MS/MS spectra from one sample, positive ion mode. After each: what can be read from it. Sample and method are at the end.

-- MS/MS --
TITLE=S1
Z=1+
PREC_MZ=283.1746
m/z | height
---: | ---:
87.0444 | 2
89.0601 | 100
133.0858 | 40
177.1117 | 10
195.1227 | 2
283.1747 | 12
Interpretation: [M+H]+ of Hexaethylene glycol (C12H26O7); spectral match. OCCOCCOCCOCCOCCOCCO. Compound class: Organic oxygen compounds / Organooxygen compounds. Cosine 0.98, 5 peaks. tR 1.7 min.
Assigned peaks: 87.0444 C4H7O2+ | 89.0601 C4H9O2+ | 133.0858 C6H13O3+ | 177.1117 C8H17O4+ | 195.1227 C8H19O5+ loss of C4H8O2 | 283.1747 C12H27O7+ precursor

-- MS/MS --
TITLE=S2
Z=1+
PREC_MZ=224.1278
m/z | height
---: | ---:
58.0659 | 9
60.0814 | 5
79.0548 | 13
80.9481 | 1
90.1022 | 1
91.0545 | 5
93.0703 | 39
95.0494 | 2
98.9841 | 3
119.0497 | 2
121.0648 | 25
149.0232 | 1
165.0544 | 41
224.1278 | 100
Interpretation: Composition C12H18NO3+; not identified further. tR 1.2 min.
Candidates for C12H18NO3 [M]+, with the chance of each: tyrosine betaine, C[N+](C)(C)C(Cc1ccc(O)cc1)C(=O)O (0.10) | C[N+](C)(C)CC(OC(=O)O)c1ccccc1 (in silico) (0.05) | other (0.85)
Assigned peaks: 58.0659 C3H8N+ | 60.0814 C3H10N+ | 79.0548 C6H7+ | 91.0545 C7H7+ | 93.0703 C7H9+ | 95.0494 C6H7O+ | 121.0648 C8H9O+ | 165.0544 C9H9O3+ loss of C3H9N | 224.1278 C12H18NO3+ precursor

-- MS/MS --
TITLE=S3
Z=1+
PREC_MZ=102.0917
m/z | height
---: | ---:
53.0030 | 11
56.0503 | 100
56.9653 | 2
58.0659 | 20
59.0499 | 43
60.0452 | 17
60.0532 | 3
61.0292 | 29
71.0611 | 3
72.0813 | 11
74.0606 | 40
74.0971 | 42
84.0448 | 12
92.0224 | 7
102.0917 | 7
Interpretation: Composition C5H12NO+; not identified further. May be an in-source fragment. tR 1.5 min.
Assigned peaks: 56.0503 C3H6N+ loss of C2H6O | 58.0659 C3H8N+ loss of C2H4O | 59.0499 C3H7O+ loss of C2H5N | 60.0452 C2H6NO+ loss of C3H6 | 72.0813 C4H10N+ loss of CH2O | 74.0606 C3H8NO+ loss of C2H4 | 74.0971 C4H12N+ loss of CO | 102.0917 C5H12NO+ precursor

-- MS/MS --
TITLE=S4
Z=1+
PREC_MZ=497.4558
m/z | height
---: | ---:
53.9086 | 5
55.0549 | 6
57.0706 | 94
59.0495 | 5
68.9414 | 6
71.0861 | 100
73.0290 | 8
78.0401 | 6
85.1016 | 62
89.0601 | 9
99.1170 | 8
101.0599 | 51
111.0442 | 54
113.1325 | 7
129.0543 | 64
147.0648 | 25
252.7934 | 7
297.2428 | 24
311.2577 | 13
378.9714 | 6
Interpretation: Composition C31H61O4+; not identified further. Likely class: Fatty Acyls. tR 1.3 min.
Assigned peaks: 55.0549 C4H7+ | 57.0706 C4H9+ | 59.0495 C3H7O+ | 71.0861 C5H11+ | 73.0290 C3H5O2+ | 85.1016 C6H13+ | 99.1170 C7H15+ | 101.0599 C5H9O2+ | 111.0442 C6H7O2+ | 113.1325 C8H17+ | 129.0543 C6H9O3+ | 147.0648 C6H11O4+ | 297.2428 C18H33O3+

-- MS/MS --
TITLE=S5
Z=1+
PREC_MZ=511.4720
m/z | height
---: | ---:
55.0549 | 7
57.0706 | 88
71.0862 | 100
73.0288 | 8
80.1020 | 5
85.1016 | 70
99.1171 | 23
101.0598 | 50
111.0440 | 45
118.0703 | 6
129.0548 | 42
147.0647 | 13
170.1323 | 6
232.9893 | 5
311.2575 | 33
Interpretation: Composition C32H63O4+; not identified further. Likely class: Fatty Acyls. tR 1.2 min.
Assigned peaks: 55.0549 C4H7+ | 57.0706 C4H9+ | 71.0862 C5H11+ | 73.0288 C3H5O2+ | 85.1016 C6H13+ | 99.1171 C7H15+ | 101.0598 C5H9O2+ | 111.0440 C6H7O2+ | 129.0548 C6H9O3+ | 147.0647 C6H11O4+

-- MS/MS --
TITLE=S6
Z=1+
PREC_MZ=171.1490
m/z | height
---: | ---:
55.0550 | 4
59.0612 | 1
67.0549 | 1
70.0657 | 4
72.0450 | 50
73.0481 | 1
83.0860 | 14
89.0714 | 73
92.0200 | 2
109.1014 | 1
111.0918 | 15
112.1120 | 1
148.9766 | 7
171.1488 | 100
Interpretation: Ion C9H19N2O+, likely [M+H]+ of C9H18N2O; structure open. tR 1.2 min.
Candidates for C9H18N2O [M+H]+, with the chance of each: 3-Cyclohexyl-1,1-dimethylurea, CN(C)C(=O)NC1CCCCC1 (0.28) | other (0.72)
Assigned peaks: 55.0550 C4H7+ | 70.0657 C4H8N+ | 72.0450 C3H6NO+ loss of C6H13N | 83.0860 C6H11+ loss of C3H8N2O | 89.0714 C3H9N2O+ loss of C6H10 | 111.0918 C6H11N2+ loss of C3H8O | 171.1488 C9H19N2O+ precursor

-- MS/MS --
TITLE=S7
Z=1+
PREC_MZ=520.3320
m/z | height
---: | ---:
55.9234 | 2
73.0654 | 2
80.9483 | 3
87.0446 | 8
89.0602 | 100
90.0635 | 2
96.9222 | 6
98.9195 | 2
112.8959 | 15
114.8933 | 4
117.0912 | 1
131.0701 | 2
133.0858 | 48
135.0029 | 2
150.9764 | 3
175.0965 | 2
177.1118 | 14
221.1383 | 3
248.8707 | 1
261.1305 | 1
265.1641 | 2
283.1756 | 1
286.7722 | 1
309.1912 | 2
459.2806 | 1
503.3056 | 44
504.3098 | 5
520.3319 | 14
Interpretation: undecaethylene glycol, OCCOCCOCCOCCOCCOCCOCCOCCOCCOCCOCCO or a close isomer (C22H46O12, [M+NH4]+). Likely class: Organooxygen compounds. tR 1.7 min.
Candidates for C22H46O12 [M+NH4]+, with the chance of each: undecaethylene glycol, OCCOCCOCCOCCOCCOCCOCCOCCOCCOCCOCCO (0.47) | other (0.53)
Assigned peaks: 87.0446 C4H7O2+ | 89.0602 C4H9O2+ | 133.0858 C6H13O3+ | 177.1118 C8H17O4+ | 520.3319 C22H50NO12+ precursor

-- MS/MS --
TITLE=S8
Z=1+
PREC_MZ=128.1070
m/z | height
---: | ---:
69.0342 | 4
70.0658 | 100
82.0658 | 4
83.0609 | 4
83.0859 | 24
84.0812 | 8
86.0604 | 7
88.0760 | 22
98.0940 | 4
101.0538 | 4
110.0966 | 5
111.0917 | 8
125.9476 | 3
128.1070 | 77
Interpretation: Composition C7H14NO+; not identified further. tR 1.4 min.
Assigned peaks: 69.0342 C4H5O+ loss of C3H9N | 70.0658 C4H8N+ loss of C3H6O | 82.0658 C5H8N+ loss of C2H6O | 83.0859 C6H11+ loss of CH3NO | 84.0812 C5H10N+ loss of C2H4O | 86.0604 C4H8NO+ loss of C3H6 | 88.0760 C4H10NO+ loss of C3H4 | 110.0966 C7H12N+ loss of H2O | 128.1070 C7H14NO+ precursor

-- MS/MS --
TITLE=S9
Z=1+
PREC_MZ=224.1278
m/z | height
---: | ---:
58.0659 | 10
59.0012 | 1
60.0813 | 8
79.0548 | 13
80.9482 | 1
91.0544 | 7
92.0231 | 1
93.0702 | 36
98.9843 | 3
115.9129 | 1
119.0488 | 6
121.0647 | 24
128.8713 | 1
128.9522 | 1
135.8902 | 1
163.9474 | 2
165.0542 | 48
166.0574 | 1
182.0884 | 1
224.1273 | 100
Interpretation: Composition C12H18NO3+; not identified further. tR 1.4 min.
Candidates for C12H18NO3 [M]+, with the chance of each: tyrosine betaine, C[N+](C)(C)C(Cc1ccc(O)cc1)C(=O)O (0.10) | C[N+](C)(C)CC(OC(=O)O)c1ccccc1 (in silico) (0.05) | other (0.85)
Assigned peaks: 58.0659 C3H8N+ | 60.0813 C3H10N+ | 79.0548 C6H7+ | 91.0544 C7H7+ | 93.0702 C7H9+ | 119.0488 C8H7O+ | 121.0647 C8H9O+ | 165.0542 C9H9O3+ loss of C3H9N | 224.1273 C12H18NO3+ precursor

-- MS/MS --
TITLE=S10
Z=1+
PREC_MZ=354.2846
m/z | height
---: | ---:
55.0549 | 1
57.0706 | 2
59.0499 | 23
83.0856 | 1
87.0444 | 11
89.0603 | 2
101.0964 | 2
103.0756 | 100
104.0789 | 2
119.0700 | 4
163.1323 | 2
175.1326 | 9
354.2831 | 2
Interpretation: Ion C17H40NO6+, likely [M+NH4]+ of C17H36O6; structure open. Likely class: Organooxygen compounds. tR 1.3 min.
Candidates for C17H36O6 [M+NH4]+, with the chance of each: CCCCOCCOCCOCOCCOCCOCCCC (0.42) | other (0.58)
Assigned peaks: 59.0499 C3H7O+ | 87.0444 C4H7O2+ | 103.0756 C5H11O2+ | 119.0700 C5H11O3+ | 175.1326 C9H19O3+ | 354.2831 C17H40NO6+ precursor

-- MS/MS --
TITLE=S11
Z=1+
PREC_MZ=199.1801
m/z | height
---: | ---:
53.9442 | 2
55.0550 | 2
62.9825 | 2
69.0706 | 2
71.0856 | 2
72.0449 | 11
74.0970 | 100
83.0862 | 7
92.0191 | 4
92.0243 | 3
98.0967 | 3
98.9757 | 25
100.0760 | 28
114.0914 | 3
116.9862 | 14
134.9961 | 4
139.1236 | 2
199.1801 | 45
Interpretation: Ion C11H23N2O+, likely [M+H]+ of C11H22N2O; structure open. tR 1.3 min.
Candidates for C11H22N2O [M+H]+, with the chance of each: 3-cyclohexyl-1,1-diethylurea, CCN(CC)C(=O)NC1CCCCC1 (0.13) | other (0.87)
Assigned peaks: 72.0449 C3H6NO+ | 74.0970 C4H12N+ | 83.0862 C6H11+ | 100.0760 C5H10NO+ loss of C6H13N | 199.1801 C11H23N2O+ precursor

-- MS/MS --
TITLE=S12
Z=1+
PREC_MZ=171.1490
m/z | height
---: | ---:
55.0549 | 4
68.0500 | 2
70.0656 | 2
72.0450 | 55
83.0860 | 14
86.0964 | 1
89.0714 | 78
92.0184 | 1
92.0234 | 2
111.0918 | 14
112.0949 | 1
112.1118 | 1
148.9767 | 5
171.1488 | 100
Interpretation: Ion C9H19N2O+, likely [M+H]+ of C9H18N2O; structure open. tR 1.4 min.
Candidates for C9H18N2O [M+H]+, with the chance of each: 3-Cyclohexyl-1,1-dimethylurea, CN(C)C(=O)NC1CCCCC1 (0.28) | other (0.72)
Assigned peaks: 55.0549 C4H7+ | 72.0450 C3H6NO+ loss of C6H13N | 83.0860 C6H11+ loss of C3H8N2O | 89.0714 C3H9N2O+ loss of C6H10 | 111.0918 C6H11N2+ loss of C3H8O | 171.1488 C9H19N2O+ precursor

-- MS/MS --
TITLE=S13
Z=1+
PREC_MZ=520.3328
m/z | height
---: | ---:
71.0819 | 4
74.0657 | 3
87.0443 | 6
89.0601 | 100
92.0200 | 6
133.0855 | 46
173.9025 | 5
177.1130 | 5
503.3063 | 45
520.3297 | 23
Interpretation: undecaethylene glycol, OCCOCCOCCOCCOCCOCCOCCOCCOCCOCCOCCO or a close isomer (C22H46O12, [M+NH4]+). Likely class: Organooxygen compounds. tR 1.5 min.
Candidates for C22H46O12 [M+NH4]+, with the chance of each: undecaethylene glycol, OCCOCCOCCOCCOCCOCCOCCOCCOCCOCCOCCO (0.47) | other (0.53)
Assigned peaks: 87.0443 C4H7O2+ | 89.0601 C4H9O2+ | 133.0855 C6H13O3+ | 177.1130 C8H17O4+ | 503.3063 C22H47O12+ loss of NH3 | 520.3297 C22H50NO12+ precursor

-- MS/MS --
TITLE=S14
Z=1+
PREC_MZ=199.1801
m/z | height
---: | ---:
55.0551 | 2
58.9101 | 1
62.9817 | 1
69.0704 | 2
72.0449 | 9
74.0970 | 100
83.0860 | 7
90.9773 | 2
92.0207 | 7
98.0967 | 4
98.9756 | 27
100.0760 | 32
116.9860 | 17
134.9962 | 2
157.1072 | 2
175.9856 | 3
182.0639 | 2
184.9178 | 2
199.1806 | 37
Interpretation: Ion C11H23N2O+, likely [M+H]+ of C11H22N2O; structure open. tR 1.4 min.
Candidates for C11H22N2O [M+H]+, with the chance of each: 3-cyclohexyl-1,1-diethylurea, CCN(CC)C(=O)NC1CCCCC1 (0.13) | other (0.87)
Assigned peaks: 72.0449 C3H6NO+ | 74.0970 C4H12N+ | 83.0860 C6H11+ | 100.0760 C5H10NO+ loss of C6H13N | 199.1806 C11H23N2O+ precursor

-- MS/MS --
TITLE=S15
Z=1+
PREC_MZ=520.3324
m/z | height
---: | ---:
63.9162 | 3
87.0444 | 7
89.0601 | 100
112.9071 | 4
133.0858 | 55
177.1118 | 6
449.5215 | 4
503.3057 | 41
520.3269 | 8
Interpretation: Formula C22H46O12, ion [M+NH4]+. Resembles undecaethylene glycol (C(COCCO)OCCOCCOCCOCCOCCOCCOCCOCCOCCO) but not peak for peak; possibly an isomer. Belongs to Organooxygen compounds. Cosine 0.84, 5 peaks. tR 1.3 min.
Assigned peaks: 87.0444 C4H7O2+ | 89.0601 C4H9O2+ | 133.0858 C6H13O3+ | 177.1118 C8H17O4+ | 503.3057 C22H47O12+ loss of NH3

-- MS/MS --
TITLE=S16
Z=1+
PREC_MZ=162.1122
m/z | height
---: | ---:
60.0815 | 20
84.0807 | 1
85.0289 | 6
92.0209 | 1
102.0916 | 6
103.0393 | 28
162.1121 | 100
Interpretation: Composition C7H16NO3+; not identified further. tR 1.6 min.
Assigned peaks: 60.0815 C3H10N+ | 85.0289 C4H5O2+ loss of C3H11NO | 102.0916 C5H12NO+ loss of C2H4O2 | 103.0393 C4H7O3+ loss of C3H9N | 162.1121 C7H16NO3+ precursor

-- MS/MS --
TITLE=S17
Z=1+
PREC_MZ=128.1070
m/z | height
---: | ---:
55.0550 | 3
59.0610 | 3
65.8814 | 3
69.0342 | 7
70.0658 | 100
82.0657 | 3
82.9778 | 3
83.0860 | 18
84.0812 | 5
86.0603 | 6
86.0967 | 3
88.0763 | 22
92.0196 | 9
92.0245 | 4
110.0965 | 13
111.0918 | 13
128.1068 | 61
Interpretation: Composition C7H14NO+; not identified further. tR 1.2 min.
Assigned peaks: 69.0342 C4H5O+ loss of C3H9N | 70.0658 C4H8N+ loss of C3H6O | 83.0860 C6H11+ loss of CH3NO | 84.0812 C5H10N+ loss of C2H4O | 86.0603 C4H8NO+ loss of C3H6 | 88.0763 C4H10NO+ loss of C3H4 | 110.0965 C7H12N+ loss of H2O | 128.1068 C7H14NO+ precursor

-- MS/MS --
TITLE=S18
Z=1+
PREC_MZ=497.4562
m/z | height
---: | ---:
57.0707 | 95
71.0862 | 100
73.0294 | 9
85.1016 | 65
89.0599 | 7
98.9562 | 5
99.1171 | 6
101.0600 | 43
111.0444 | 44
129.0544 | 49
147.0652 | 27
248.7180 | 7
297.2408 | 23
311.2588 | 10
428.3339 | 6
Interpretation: Composition C31H61O4+; not identified further. Likely class: Fatty Acyls. tR 1.2 min.
Assigned peaks: 57.0707 C4H9+ | 71.0862 C5H11+ | 73.0294 C3H5O2+ | 85.1016 C6H13+ | 99.1171 C7H15+ | 101.0600 C5H9O2+ | 111.0444 C6H7O2+ | 129.0544 C6H9O3+ | 147.0652 C6H11O4+ | 311.2588 C19H35O3+

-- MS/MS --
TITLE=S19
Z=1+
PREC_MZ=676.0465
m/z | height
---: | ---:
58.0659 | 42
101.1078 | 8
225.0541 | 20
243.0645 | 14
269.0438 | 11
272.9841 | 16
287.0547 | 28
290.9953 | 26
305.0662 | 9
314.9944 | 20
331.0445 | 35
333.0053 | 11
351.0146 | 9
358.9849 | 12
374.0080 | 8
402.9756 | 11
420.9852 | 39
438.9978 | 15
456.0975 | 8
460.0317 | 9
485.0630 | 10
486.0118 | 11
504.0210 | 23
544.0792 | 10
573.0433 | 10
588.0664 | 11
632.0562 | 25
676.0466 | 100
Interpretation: No annotation. tR 1.5 min.

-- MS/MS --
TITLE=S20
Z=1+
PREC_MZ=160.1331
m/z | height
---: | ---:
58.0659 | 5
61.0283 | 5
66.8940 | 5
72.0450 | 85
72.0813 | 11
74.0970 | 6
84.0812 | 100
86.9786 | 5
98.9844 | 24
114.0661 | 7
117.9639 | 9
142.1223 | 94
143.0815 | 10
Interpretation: Composition C8H18NO2+; not identified further. tR 1.2 min.
Assigned peaks: 58.0659 C3H8N+ | 61.0283 C2H5O2+ loss of C6H13N | 72.0450 C3H6NO+ loss of C5H12O | 72.0813 C4H10N+ loss of C4H8O2 | 74.0970 C4H12N+ loss of C4H6O2 | 84.0812 C5H10N+ loss of C3H8O2 | 142.1223 C8H16NO+ loss of H2O

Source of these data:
MS platform: Q-Exactive MS
Study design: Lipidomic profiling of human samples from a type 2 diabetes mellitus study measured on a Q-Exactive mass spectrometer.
Run type: pooled QC
Dataset: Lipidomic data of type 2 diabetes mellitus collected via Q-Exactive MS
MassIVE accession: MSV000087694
